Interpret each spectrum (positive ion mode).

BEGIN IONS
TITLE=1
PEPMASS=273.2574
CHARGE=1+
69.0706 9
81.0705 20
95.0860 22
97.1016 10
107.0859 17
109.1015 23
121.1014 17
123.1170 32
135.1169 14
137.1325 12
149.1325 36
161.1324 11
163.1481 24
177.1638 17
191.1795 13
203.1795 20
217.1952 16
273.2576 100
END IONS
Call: Fragments: 163.1481 C12H19+, 149.1325 C11H17+, 123.1170 C9H15+, 109.1015 C8H13+. Composition C20H33+; not identified further. Retention 5.7 min.

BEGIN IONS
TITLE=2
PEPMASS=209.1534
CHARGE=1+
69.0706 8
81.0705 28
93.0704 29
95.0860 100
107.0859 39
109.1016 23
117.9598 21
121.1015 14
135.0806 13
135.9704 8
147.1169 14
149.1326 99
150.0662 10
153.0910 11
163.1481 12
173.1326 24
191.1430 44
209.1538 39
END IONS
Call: Peaks explained: 191.1430 C13H19O+, 149.1326 C11H17+, 95.0860 C7H11+. Composition C13H21O2+; not identified further. Retention 5.6 min.

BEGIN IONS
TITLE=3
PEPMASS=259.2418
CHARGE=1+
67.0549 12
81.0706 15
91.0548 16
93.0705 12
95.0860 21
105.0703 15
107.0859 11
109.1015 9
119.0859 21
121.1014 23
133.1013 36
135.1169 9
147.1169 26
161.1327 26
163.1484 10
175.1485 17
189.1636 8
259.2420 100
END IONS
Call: Assigned ions: 161.1327 C12H17+, 147.1169 C11H15+, 133.1013 C10H13+, 121.1014 C9H13+. Composition C19H31+; not identified further. Retention 5.5 min.

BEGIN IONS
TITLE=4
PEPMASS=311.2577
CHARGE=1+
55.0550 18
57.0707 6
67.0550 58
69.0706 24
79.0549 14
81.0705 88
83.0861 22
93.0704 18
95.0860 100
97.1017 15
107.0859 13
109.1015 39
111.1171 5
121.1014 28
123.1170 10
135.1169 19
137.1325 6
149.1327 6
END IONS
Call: Composition C19H35O3+; not identified further. Class: Fatty Acyls. Retention 5.6 min.

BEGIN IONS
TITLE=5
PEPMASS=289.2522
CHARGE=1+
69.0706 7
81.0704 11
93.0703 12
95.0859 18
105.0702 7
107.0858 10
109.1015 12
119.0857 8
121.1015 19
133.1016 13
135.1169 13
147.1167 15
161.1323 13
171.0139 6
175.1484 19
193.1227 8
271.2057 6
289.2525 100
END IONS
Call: Composition C20H33O+; not identified further. May be an in-source fragment. Retention 5.6 min.

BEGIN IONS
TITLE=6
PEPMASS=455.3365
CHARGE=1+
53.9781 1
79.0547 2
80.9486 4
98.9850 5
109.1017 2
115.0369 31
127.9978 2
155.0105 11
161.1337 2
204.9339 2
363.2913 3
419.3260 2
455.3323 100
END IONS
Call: Peaks explained: 363.2913 C23H39O3+, 161.1337 C12H17+, 115.0369 C3H8NaO3+, 109.1017 C8H13+, 79.0547 C6H7+. C24H48NaO6+; most likely C24H48O6 as [M+Na]+. No structure assigned. Class: Fatty Acyls. Retention 5.8 min.

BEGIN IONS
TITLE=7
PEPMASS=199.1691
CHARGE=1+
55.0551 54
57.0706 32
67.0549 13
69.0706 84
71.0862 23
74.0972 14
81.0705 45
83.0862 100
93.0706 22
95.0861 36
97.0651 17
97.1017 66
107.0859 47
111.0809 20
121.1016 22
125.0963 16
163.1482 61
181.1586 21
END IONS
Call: Assigned ions: 163.1482 C12H19+, 107.0859 C8H11+, 97.1017 C7H13+, 83.0862 C6H11+, 69.0706 C5H9+, 55.0551 C4H7+. Composition C12H23O2+; not identified further. Retention 5.8 min.
Candidates, with the chance of each: 5-Dodecanolide, CCCCCCCC1CCCC(=O)O1 as [M+H]+, p=30% | 3-hydroxylauric acid, CCCCCCCCCC(O)CC(=O)O as [M+H-H2O]+, p=3% | something else, p=67%

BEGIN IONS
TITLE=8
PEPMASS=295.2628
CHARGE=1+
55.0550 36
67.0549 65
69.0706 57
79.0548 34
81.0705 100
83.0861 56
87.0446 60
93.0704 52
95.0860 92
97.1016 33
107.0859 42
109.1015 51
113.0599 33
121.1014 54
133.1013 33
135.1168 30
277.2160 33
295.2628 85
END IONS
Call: Composition C19H35O2+; not identified further. Retention 5.5 min.

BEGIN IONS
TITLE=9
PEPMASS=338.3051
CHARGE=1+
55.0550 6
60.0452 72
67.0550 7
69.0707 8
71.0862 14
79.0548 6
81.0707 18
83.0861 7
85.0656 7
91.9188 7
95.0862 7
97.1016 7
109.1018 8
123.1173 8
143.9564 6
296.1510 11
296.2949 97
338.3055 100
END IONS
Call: Assigned ions: 296.2949 C19H38NO+, 81.0707 C6H9+, 60.0452 C2H6NO+. Composition C21H40NO2+; not identified further. Retention 5.5 min.

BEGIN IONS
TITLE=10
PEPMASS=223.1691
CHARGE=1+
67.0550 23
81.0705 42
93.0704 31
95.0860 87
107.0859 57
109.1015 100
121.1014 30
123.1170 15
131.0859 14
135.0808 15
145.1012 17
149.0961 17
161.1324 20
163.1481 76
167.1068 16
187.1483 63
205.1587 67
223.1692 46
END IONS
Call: Assigned ions: 163.1481 C12H19+, 109.1015 C8H13+, 95.0860 C7H11+. Composition C14H23O2+; not identified further. Retention 5.6 min.

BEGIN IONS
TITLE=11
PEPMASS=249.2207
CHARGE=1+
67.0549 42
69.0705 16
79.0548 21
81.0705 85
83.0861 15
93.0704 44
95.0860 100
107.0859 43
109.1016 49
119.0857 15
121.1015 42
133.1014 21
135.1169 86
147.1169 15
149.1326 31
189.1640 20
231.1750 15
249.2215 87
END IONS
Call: Assigned ions: 135.1169 C10H15+, 95.0860 C7H11+, 81.0705 C6H9+. Composition C17H29O+; not identified further. Retention 5.7 min.

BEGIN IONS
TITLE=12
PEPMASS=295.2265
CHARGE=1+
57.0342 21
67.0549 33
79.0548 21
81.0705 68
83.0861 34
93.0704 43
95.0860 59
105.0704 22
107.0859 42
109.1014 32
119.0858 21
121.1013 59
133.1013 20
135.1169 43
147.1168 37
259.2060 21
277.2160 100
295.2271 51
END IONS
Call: Composition C18H31O3+; not identified further. Retention 5.4 min.

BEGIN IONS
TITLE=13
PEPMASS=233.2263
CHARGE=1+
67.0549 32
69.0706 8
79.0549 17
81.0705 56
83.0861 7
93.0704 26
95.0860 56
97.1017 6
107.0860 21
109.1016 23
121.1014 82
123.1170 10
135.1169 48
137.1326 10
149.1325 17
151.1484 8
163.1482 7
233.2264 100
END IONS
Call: Assigned ions: 135.1169 C10H15+, 121.1014 C9H13+, 95.0860 C7H11+, 81.0705 C6H9+. Composition C17H29+; not identified further. Retention 5.6 min.

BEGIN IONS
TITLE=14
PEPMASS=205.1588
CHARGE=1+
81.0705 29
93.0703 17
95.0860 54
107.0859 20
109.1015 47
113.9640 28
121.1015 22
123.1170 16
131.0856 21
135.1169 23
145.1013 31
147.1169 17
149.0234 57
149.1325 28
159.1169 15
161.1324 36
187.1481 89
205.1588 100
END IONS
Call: Fragments: 187.1481 C14H19+, 161.1324 C12H17+, 145.1013 C11H13+, 109.1015 C8H13+, 95.0860 C7H11+, 81.0705 C6H9+. Composition C14H21O+; not identified further. Retention 5.6 min.

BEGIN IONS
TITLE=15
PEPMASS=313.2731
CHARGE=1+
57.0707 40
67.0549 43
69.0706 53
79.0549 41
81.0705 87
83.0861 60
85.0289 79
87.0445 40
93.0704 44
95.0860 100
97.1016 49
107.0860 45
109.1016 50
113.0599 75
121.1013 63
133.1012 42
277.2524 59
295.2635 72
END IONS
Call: Fragment formulas: 295.2635 C19H35O2+, 277.2524 C19H33O+, 121.1013 C9H13+, 95.0860 C7H11+, 83.0861 C6H11+, 81.0705 C6H9+. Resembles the [M+H]+ spectrum of FA 18:1 (m/z 283.2632); the precursor differs by +CH2O. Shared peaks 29, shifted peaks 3. Formula C19H36O3, [M+H]+. The formula is firmer than the structure. Retention 5.5 min.

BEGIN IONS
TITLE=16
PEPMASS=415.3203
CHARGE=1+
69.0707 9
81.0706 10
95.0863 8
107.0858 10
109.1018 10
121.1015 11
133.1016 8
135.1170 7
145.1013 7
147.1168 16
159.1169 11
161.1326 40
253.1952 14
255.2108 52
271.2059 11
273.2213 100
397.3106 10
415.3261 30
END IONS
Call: Fragments: 273.2213 C19H29O+, 255.2108 C19H27+, 161.1326 C12H17+, 147.1168 C11H15+. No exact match. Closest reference: Tigogenin, CC1CCC2(OC1)OC1CC3C4CCC5CC(O)CCC5(C)C4CCC3(C)C1C2C ([M+H]+ 417.3363), shifted by -2.0157 (-H2). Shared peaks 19, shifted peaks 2. So [M+H]+ of C27H42O3. The scaffold is a hypothesis. Retention 5.7 min.

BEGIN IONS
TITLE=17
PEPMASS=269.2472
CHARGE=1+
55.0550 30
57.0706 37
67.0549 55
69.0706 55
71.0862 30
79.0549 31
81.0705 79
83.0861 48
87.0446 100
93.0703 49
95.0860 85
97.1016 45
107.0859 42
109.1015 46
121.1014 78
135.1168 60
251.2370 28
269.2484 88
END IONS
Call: Fragment formulas: 121.1014 C9H13+, 95.0860 C7H11+, 81.0705 C6H9+. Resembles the [M+H]+ spectrum of FA 16:1 (m/z 255.2319); the precursor differs by +CH2. 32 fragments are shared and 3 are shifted. That gives C17H32O2 ([M+H]+). Most simply one more CH2 (methylated form or homolog), position undetermined. Treat the relationship as a lead only. Retention 5.7 min.

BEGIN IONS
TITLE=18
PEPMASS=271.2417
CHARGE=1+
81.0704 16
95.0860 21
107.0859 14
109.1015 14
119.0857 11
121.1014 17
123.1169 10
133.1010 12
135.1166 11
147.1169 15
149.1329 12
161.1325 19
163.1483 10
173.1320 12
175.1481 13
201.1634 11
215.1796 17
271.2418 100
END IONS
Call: Fragment formulas: 215.1796 C16H23+, 161.1325 C12H17+, 121.1014 C9H13+, 95.0860 C7H11+. Composition C20H31+; not identified further. Retention 5.4 min.

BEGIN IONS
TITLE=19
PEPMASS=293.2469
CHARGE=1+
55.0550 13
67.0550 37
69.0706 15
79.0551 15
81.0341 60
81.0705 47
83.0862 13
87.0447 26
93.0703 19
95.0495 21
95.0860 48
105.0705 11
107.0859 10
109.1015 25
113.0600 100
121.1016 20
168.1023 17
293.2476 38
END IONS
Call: Composition C19H33O2+; not identified further. Retention 5.6 min.

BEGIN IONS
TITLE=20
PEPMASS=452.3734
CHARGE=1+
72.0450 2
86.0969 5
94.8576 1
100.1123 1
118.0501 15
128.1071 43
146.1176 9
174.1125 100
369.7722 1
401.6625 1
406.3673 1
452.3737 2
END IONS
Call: Assigned ions: 174.1125 C8H16NO3+, 146.1176 C7H16NO2+, 128.1071 C7H14NO+, 118.0501 C4H8NO3+. The ion is best explained as C27H50NO4+. Retention 5.5 min.

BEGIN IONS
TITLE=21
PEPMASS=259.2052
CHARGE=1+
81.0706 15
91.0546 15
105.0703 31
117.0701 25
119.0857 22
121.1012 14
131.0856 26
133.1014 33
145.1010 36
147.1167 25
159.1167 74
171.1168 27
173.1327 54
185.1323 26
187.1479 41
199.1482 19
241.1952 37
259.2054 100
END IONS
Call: Peaks explained: 173.1327 C13H17+, 159.1167 C12H15+. Composition C18H27O+; not identified further. Class: Fatty Acyls. Retention 5.4 min.

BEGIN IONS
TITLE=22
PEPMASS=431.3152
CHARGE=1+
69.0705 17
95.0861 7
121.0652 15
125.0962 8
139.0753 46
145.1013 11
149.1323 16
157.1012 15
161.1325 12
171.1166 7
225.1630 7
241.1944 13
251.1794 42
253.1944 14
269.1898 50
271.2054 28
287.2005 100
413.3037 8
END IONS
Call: Peaks explained: 287.2005 C19H27O2+, 269.1898 C19H25O+, 139.0753 C8H11O2+. Level 3: C27H42O4 | [M+H]+ | Ruscogenin or isomer | CC1CCC2(OC1)OC1CC3C4CC=C5CC(O)CC(O)C5(C)C4CCC3(C)C1C2C. Class: Prenol lipids. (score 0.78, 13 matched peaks). Retention 5.6 min.

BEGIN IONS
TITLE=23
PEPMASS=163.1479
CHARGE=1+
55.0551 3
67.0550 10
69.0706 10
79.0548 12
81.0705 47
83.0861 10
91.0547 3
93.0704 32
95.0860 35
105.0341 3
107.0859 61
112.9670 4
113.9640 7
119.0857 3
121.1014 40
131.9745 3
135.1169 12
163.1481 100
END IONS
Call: Main product ions: 121.1014 C9H13+, 107.0859 C8H11+, 81.0705 C6H9+. Composition C12H19+; not identified further. Retention 5.6 min.

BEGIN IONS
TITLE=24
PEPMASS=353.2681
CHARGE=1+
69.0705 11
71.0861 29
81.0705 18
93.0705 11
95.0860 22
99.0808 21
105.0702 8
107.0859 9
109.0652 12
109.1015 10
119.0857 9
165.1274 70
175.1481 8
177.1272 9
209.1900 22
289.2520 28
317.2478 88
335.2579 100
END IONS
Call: Fragments: 335.2579 C21H35O3+, 317.2478 C21H33O2+, 165.1274 C11H17O+. C21H37O4+; most likely C21H36O4 as [M+H]+. No structure assigned. Retention 5.6 min.

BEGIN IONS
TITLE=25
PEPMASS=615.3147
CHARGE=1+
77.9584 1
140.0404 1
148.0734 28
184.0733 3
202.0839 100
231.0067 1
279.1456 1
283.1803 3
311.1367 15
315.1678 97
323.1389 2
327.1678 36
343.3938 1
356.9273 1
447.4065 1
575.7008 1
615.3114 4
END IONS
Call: Fragments: 202.0839 C10H13NNaO2+, 148.0734 C7H11NNaO+. C33H44N4NaO6+; most likely C33H44N4O6 as [M+Na]+. No structure assigned. Class: Tetrapyrroles and derivatives. Retention 5.5 min.
Candidates for C33H44N4O6 [M+Na]+, with the chance of each: C=CC1=C(C)C(Cc2[nH]c(CC3=C(CCC(=O)O)C(C)C(=CC4NC(=O)C(C)C4CC)N3)c(CCC(=O)O)c2C)NC1=O, p=14% | something else, p=86%

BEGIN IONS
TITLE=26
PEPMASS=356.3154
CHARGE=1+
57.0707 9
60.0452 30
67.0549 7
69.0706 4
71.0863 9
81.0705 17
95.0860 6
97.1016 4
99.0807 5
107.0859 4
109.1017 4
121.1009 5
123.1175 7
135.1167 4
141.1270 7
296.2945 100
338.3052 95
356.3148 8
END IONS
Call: Fragment formulas: 338.3052 C21H40NO2+, 296.2945 C19H38NO+. C21H42NO3+; most likely C21H41NO3 as [M+H]+. No structure assigned. Retention 5.5 min.

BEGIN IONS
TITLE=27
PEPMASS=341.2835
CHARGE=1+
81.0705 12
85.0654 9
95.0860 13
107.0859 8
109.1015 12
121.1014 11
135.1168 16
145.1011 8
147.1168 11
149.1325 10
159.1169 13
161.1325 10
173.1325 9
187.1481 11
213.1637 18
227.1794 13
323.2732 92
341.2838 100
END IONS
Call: Fragments: 323.2732 C24H35+, 227.1794 C17H23+, 213.1637 C16H21+, 159.1169 C12H15+, 135.1168 C10H15+, 95.0860 C7H11+. Composition C24H37O+; not identified further. Class: Steroids and steroid derivatives. Retention 5.6 min.
Candidates, with the chance of each: CC(CCC=O)C1CCC2C3CCC4CC(O)CCC4(C)C3=CCC12C as [M+H-H2O]+, p=4% | CC(=O)CCCC1CCC2C3CC=C4CC(O)CCC4(C)C3CCC12C as [M+H-H2O]+, p=3% | Lithocholic acid, CC(CCC(=O)O)C1CCC2C3CCC4CC(O)CCC4(C)C3CCC12C as [M+H-2H2O]+, p=3% | something else, p=90%

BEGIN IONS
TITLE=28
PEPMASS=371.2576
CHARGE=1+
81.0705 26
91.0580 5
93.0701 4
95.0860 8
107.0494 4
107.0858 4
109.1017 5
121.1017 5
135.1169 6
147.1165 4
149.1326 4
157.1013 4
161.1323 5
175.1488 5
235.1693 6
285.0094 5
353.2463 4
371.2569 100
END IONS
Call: Main product ions: 161.1323 C12H17+, 135.1169 C10H15+, 95.0860 C7H11+, 81.0705 C6H9+. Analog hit: Deoxycholic acid | CC(CCC(=O)O)C1CCC2C3CCC4CC(O)CCC4(C)C3CC(O)C12C | [M+H-H2O]+ | delta -4.0313 | -H4. (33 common, 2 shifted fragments) That gives C24H35O3+. The formula is firmer than the structure. Retention 5.6 min.

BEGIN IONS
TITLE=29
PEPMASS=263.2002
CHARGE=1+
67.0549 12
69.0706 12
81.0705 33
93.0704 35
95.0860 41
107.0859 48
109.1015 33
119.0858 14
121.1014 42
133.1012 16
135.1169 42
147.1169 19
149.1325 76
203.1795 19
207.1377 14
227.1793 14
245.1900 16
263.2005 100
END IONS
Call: Fragment formulas: 149.1325 C11H17+, 135.1169 C10H15+, 121.1014 C9H13+, 107.0859 C8H11+. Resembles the [M+H-H2O]+ spectrum of 4-hydroxy-6-[2-(2-methyl-1,2,4a,5,6,7,8,8a-octahydronaphthalen-1-yl)ethyl]oxan-2-one (CC1C=CC2CCCCC2C1CCC1CC(O)CC(=O)O1, m/z 275.2006); the precursor differs by -C. (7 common, 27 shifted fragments) Ion formula C17H27O2+. The formula is firmer than the structure. Retention 5.6 min.

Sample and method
Species: Homo sapiens
Instrument: Q Exactive
Material: feces
Extract: methanol-water (1:1)
Clinical group: rheumatoid arthritis
Treatment: anti-inflammatory diet
Method: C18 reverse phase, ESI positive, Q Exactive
Time: visit T1
Dataset: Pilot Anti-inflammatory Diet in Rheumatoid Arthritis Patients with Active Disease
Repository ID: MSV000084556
